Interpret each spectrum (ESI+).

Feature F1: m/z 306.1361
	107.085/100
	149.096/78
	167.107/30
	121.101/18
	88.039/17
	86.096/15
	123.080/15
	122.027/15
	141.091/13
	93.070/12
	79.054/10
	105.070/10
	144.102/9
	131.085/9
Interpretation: C13H24NO5S+; most likely C13H23NO5S as [M+H]+. No structure assigned. Class: Carboxylic acids and derivatives. tR 2.2 min.
Peak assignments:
167.107 C10H15O2+ (C3H9NO3S lost)
149.096 C10H13O+ (C3H11NO4S lost)
144.102 C7H14NO2+ (C6H10O3S lost)
141.091 C8H13O2+ (C5H11NO3S lost)
131.085 C10H11+ (C3H13NO5S lost)
123.080 C8H11O+ (C5H13NO4S lost)
122.027 C3H8NO2S+ (C10H16O3 lost)
121.101 C9H13+ (C4H11NO5S lost)
107.085 C8H11+ (C5H13NO5S lost)
105.070 C8H9+
93.070 C7H9+
88.039 C3H6NO2+
86.096 C5H12N+
79.054 C6H7+

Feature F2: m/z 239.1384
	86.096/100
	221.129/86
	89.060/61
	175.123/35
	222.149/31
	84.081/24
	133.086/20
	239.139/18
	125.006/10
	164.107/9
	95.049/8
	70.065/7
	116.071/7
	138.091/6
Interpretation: Ion formula probably C12H19N2O3+. tR 2.3 min.
Peak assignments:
239.139 C12H19N2O3+ precursor
221.129 C12H17N2O2+ (H2O lost)
175.123 C11H15N2+ (CH2O2 + H2O lost)
164.107 C10H14NO+ (C2H5NO2 lost)
138.091 C8H12NO+ (C4H7NO2 lost)
116.071 C5H10NO2+ (C7H9NO lost)
95.049 C6H7O+ (C6H12N2O2 lost)
86.096 C5H12N+ (C7H7NO3 lost)
84.081 C5H10N+ (C7H9NO3 lost)
70.065 C4H8N+ (C8H11NO3 lost)

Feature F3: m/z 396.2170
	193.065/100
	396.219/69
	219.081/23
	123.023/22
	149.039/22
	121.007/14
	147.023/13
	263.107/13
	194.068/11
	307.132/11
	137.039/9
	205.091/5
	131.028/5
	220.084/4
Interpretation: No confident match or formula. tR 2.4 min.

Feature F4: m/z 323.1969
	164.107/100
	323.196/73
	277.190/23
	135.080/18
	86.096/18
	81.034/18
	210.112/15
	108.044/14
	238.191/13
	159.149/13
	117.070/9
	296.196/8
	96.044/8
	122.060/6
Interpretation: Ion formula C17H27N2O4+; adduct and structure open. Class: Carboxylic acids and derivatives. tR 1.9 min.
Peak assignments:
323.196 C17H27N2O4+ precursor
277.190 C16H25N2O2+ (CH2O2 lost)
210.112 C11H16NO3+ (C6H11NO lost)
164.107 C10H14NO+ (C7H13NO3 lost)
159.149 C8H19N2O+ (C9H8O3 lost)
135.080 C9H11O+ (C8H16N2O3 lost)
122.060 C7H8NO+
117.070 C9H9+
108.044 C6H6NO+
96.044 C5H6NO+
86.096 C5H12N+
81.034 C5H5O+

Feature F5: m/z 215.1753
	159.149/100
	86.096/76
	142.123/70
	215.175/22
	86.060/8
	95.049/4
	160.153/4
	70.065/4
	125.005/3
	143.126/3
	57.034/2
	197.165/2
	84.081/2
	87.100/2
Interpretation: Ion formula C11H23N2O2+; adduct and structure open. Class: Carboxylic acids and derivatives. tR 2.0 min.
Peak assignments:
215.175 C11H23N2O2+ precursor
159.149 C8H19N2O+ (C3H4O lost)
142.123 C8H16NO+ (C3H7NO lost)
95.049 C6H7O+ (C5H16N2O lost)
86.096 C5H12N+ (C6H11NO2 lost)
86.060 C4H8NO+ (C7H15NO lost)

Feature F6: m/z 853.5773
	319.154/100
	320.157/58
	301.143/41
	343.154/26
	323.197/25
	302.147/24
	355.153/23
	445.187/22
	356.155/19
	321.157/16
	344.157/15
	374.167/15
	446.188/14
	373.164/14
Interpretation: No confident match or formula. tR 2.0 min.

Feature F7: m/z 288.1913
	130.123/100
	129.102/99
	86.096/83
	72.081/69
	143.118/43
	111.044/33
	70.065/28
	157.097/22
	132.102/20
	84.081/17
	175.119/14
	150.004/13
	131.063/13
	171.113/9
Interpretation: C13H26N3O4+; most likely C13H25N3O4 as [M+H]+. No structure assigned. tR 2.2 min.
Possible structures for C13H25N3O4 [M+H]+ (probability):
Gly-Ile-Val, CCC(C)C(NC(=O)CN)C(=O)NC(C(=O)O)C(C)C 0.07
Gly-Val-Ile, CCC(C)C(NC(=O)C(NC(=O)CN)C(C)C)C(=O)O 0.06
not listed 0.87
Peak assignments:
171.113 C8H15N2O2+ (C5H11NO2 lost)
157.097 C7H13N2O2+ (C6H13NO2 lost)
143.118 C7H15N2O+ (C6H11NO3 lost)
132.102 C6H14NO2+ (C7H12N2O2 lost)
130.123 C7H16NO+ (C6H10N2O3 lost)
129.102 C6H13N2O+ (C7H13NO3 lost)
111.044 C6H7O2+ (C7H19N3O2 lost)
86.096 C5H12N+
84.081 C5H10N+
72.081 C4H10N+
70.065 C4H8N+

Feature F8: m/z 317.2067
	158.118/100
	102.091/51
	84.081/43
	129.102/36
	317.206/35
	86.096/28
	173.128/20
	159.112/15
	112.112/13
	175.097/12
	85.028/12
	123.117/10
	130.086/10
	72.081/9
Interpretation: C15H29N2O5+; most likely C15H28N2O5 as [M+H]+. No structure assigned. Class: Carboxylic acids and derivatives. tR 2.0 min.
Peak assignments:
317.206 C15H29N2O5+ precursor
175.097 C8H15O4+ (C7H14N2O lost)
173.128 C8H17N2O2+ (C7H12O3 lost)
159.112 C7H15N2O2+ (C8H14O3 lost)
158.118 C8H16NO2+ (C7H13NO3 lost)
130.086 C6H12NO2+ (C9H17NO3 lost)
129.102 C6H13N2O+ (C9H16O4 lost)
123.117 C9H15+ (C6H14N2O5 lost)
112.112 C7H14N+
102.091 C5H12NO+
86.096 C5H12N+
85.028 C4H5O2+
84.081 C5H10N+
72.081 C4H10N+

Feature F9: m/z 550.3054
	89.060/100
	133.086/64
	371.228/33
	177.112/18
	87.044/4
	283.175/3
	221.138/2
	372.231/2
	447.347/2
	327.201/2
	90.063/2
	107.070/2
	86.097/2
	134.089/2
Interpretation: C22H48NO14+; most likely C22H44O14 as [M+NH4]+. No structure assigned. tR 2.2 min.
Possible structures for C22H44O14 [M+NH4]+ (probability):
OCCOCCOCCOCCOCCOCCOCCOCCOC1OC(CO)C(O)C(O)C1O (in silico) 0.20
not listed 0.80
Peak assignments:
371.228 C16H35O9+ (C6H13NO5 lost)
177.112 C8H17O4+
89.060 C4H9O2+
87.044 C4H7O2+

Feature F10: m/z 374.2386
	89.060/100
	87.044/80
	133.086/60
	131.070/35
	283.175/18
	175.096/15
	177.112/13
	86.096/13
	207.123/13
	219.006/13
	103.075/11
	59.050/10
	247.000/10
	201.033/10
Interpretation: C15H36NO9+; most likely C15H32O9 as [M+NH4]+. No structure assigned. tR 2.3 min.
Possible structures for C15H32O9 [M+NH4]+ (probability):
OCCOCCOCCOCCOCCOCCOCC(O)CO 0.16
not listed 0.84
Peak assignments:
283.175 C12H27O7+ (C3H9NO2 lost)
177.112 C8H17O4+ (C7H19NO5 lost)
175.096 C8H15O4+ (C7H21NO5 lost)
131.070 C6H11O3+
103.075 C5H11O2+
89.060 C4H9O2+
87.044 C4H7O2+
59.050 C3H7O+

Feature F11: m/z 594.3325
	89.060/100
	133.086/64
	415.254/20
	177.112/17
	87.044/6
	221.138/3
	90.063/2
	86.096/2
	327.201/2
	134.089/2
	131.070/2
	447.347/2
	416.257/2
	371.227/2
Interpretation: C24H52NO15+; most likely C24H48O15 as [M+NH4]+. No structure assigned. tR 2.5 min.
Possible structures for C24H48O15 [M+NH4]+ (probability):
OCCOCCOCCOCCOCCOCCOCCOCCOCCOC1OC(CO)C(O)C(O)C1O (in silico) 0.21
not listed 0.79
Peak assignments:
415.254 C18H39O10+ (C6H13NO5 lost)
177.112 C8H17O4+
89.060 C4H9O2+
87.044 C4H7O2+

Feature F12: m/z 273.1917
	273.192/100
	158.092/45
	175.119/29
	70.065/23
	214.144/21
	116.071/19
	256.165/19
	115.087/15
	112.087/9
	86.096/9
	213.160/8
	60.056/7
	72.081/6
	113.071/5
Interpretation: Level 2: Arg-C6:0 | C12H24N4O3 | [M+H]+ | CCCCCC(=O)NC(CCCNC(=N)N)C(=O)O. tR 2.0 min.
Peak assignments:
273.192 C12H25N4O3+ precursor
256.165 C12H22N3O3+ (NH3 lost)
214.144 C11H20NO3+ from *CCCC(NC(=O)CCCCC)C(=O)O
213.160 C11H21N2O2+ (CH4N2O lost)
175.119 C6H15N4O2+ from *NC(CCCNC(=N)N)C(=O)O
158.092 C6H12N3O2+ from *C(CCCNC(=N)N)C(=O)O
116.071 C5H10NO2+ (C7H15N3O lost)
115.087 C5H11N2O+ (C7H14N2O2 lost)
113.071 C5H9N2O+ (C7H16N2O2 lost)
112.087 C5H10N3+ (C7H15NO3 lost)
72.081 C4H10N+
70.065 C4H8N+

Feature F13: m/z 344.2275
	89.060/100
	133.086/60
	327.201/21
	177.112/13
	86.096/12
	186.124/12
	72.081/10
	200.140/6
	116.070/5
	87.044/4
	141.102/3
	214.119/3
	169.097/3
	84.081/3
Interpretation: Best structure, with high confidence: heptaethylene glycol, OCCOCCOCCOCCOCCOCCOCCO (C14H30O8, [M+NH4]+). tR 2.0 min.
Possible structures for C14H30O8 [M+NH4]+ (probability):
heptaethylene glycol, OCCOCCOCCOCCOCCOCCOCCO 0.93
not listed 0.07
Peak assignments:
327.201 C14H31O8+ (NH3 lost)
177.112 C8H17O4+ from *CCOCCOCCOCCO
89.060 C4H9O2+ from *CCOCCO

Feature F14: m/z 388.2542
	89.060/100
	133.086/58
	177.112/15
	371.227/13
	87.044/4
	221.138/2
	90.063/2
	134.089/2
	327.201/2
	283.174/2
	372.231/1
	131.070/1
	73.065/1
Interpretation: Best structure, with high confidence: Octaethylene glycol, OCCOCCOCCOCCOCCOCCOCCOCCO (C16H34O9, [M+NH4]+). Class: Organooxygen compounds. tR 2.4 min.
Possible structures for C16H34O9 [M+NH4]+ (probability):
Octaethylene glycol, OCCOCCOCCOCCOCCOCCOCCOCCO 0.90
not listed 0.10
Peak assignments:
371.227 C16H35O9+ (NH3 lost)
177.112 C8H17O4+ from *CCOCCOCCOCCO
89.060 C4H9O2+ from *CCOCCO

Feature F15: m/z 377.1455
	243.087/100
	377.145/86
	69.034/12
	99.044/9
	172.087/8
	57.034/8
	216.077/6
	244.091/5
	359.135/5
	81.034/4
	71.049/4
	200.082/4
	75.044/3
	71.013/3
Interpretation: C17H20N4O6, seen as [M+H]+. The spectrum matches Riboflavin, c1c(C)c(C)cc2nc3c(O)nc(=O)nc-3n(CC(O)C(O)C(O)CO)c12 (MSI level 2). tR 2.5 min.
Peak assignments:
377.145 C17H21N4O6+ precursor
359.135 C17H19N4O5+ (H2O lost)
243.087 C12H11N4O2+ from *n1c2nc(=O)nc(O)c-2nc2cc(C)c(C)cc21
216.077 C11H10N3O2+ (C6H11NO4 lost)
200.082 C11H10N3O+ (C6H11NO5 lost)
172.087 C10H10N3+
99.044 C5H7O2+
81.034 C5H5O+
75.044 C3H7O2+
71.049 C4H7O+
71.013 C3H3O2+
69.034 C4H5O+
57.034 C3H5O+

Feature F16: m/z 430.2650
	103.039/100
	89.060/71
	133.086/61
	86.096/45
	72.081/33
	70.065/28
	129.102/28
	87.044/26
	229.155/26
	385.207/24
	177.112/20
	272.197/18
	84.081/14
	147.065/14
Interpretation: Ion formula C18H40NO10+; adduct and structure open. tR 2.3 min.
Peak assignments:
385.207 C16H33O10+ (C2H7N lost)
177.112 C8H17O4+
147.065 C6H11O4+
103.039 C4H7O3+
89.060 C4H9O2+
87.044 C4H7O2+

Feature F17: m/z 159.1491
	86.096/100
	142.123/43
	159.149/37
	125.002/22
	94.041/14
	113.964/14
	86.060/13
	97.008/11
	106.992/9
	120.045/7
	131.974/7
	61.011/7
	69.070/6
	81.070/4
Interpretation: C8H19N2O+; most likely C8H18N2O as [M+H]+. No structure assigned. tR 2.3 min.
Possible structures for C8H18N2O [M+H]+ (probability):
C3:0 Cadaverine, CCC(=O)NCCCCCN 0.30
not listed 0.70
Peak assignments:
159.149 C8H19N2O+ precursor
142.123 C8H16NO+ (NH3 lost)
86.096 C5H12N+ (C3H7NO lost)
86.060 C4H8NO+ (C4H11N lost)
81.070 C6H9+ (C2H10N2O lost)
69.070 C5H9+ (C3H10N2O lost)

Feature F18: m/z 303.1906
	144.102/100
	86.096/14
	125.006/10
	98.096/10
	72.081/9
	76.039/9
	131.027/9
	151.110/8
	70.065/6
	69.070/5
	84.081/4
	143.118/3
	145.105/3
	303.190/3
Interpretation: C14H27N2O5+; most likely C14H26N2O5 as [M+H]+. No structure assigned. Class: Carboxylic acids and derivatives. tR 2.4 min.
Peak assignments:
303.190 C14H27N2O5+ precursor
144.102 C7H14NO2+ (C7H13NO3 lost)
98.096 C6H12N+
86.096 C5H12N+
84.081 C5H10N+
76.039 C2H6NO2+
72.081 C4H10N+
70.065 C4H8N+
69.070 C5H9+

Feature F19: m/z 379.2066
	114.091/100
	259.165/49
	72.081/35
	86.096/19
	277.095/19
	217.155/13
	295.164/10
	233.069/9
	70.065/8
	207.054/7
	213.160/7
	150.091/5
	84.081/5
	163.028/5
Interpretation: C16H31N2O8+; most likely C16H30N2O8 as [M+H]+. No structure assigned. Class: Carboxylic acids and derivatives. tR 2.1 min.
Peak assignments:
295.164 C15H23N2O4+ (CH8O4 lost)
259.165 C12H23N2O4+ (C4H8O4 lost)
217.155 C10H21N2O3+ (C6H10O5 lost)
213.160 C11H21N2O2+ (C5H10O6 lost)
150.091 C9H12NO+
114.091 C6H12NO+
86.096 C5H12N+
84.081 C5H10N+
72.081 C4H10N+
70.065 C4H8N+

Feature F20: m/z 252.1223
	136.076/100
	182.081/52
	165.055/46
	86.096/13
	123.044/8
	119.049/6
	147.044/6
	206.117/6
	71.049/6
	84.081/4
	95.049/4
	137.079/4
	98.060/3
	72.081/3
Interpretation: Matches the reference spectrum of Tyr-C4:0. Formula C13H17NO4, ion [M+H]+, structure c1(O)ccc(CC(NC(=O)CCC)C(=O)O)cc1. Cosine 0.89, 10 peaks. tR 2.4 min.
Peak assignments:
206.117 C12H16NO2+ (CH2O2 lost)
182.081 C9H12NO3+ from *NC(Cc1ccc(O)cc1)C(=O)O
165.055 C9H9O3+ from *C(Cc1ccc(O)cc1)C(=O)O
147.044 C9H7O2+ (C4H11NO2 lost)
136.076 C8H10NO+ tyrosine immonium
123.044 C7H7O2+ (C6H11NO2 lost)
119.049 C8H7O+ (C5H11NO3 lost)
95.049 C6H7O+ from *c1ccc(O)cc1
71.049 C4H7O+ from *C(=O)CCC

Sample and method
Organism: Homo sapiens
MS platform: Q Exactive
Study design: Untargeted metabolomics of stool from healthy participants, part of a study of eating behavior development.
Material: stool
Extract: ethanol-water (9:1)
Clinical group: healthy
Method: C18 RP-UHPLC, Q Exactive, positive mode
Title: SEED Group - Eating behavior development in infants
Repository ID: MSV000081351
